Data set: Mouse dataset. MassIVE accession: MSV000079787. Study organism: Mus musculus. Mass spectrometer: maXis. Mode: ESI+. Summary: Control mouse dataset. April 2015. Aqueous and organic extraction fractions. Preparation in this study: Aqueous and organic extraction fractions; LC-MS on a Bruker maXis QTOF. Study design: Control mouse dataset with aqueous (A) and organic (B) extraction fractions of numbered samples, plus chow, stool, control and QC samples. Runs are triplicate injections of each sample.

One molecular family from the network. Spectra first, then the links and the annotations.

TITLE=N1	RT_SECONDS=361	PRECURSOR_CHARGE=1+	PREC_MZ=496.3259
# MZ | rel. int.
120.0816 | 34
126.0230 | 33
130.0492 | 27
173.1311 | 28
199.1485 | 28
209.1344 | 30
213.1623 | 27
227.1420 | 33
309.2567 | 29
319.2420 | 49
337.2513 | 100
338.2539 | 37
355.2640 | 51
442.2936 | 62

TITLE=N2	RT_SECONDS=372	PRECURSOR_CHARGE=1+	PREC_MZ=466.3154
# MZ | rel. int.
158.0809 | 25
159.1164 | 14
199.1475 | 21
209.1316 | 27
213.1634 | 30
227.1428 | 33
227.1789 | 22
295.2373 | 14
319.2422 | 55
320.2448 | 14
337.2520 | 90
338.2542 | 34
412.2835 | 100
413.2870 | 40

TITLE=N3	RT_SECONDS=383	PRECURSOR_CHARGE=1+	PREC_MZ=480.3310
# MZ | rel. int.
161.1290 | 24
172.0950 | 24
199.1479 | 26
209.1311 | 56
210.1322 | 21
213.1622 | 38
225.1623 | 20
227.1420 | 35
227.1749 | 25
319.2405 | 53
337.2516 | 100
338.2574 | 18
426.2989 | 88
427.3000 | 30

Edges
N2 to N3: +14.0156, +CH2
N2 to N1: +30.0105, +CH2O

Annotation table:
N3: Formula C27H45NO6, ion [M+H]+. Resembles Ala-CA (CC(NC(=O)CCC(C)C1CCC2C3C(O)CC4CC(O)CCC4(C)C3CC(O)C12C)C(=O)O) but not peak for peak; possibly an isomer.
N2: C26H43NO6, seen as [M+H]+. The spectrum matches glycocholic acid, CC(CCC(=O)NCC(=O)O)C1CCC2C3C(O)CC4CC(O)CCC4(C)C3CC(O)C12C (MSI level 2). Belongs to Lipids and lipid-like molecules > Steroids and steroid derivatives.
N1: C27H45NO7, [M+H]+: Ser-CA or an isomer (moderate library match). CC(CCC(=O)NC(CO)C(=O)O)C1CCC2C3C(O)CC4CC(O)CCC4(C)C3CC(O)C12C. Belongs to Lipids and lipid-like molecules > Steroids and steroid derivatives.
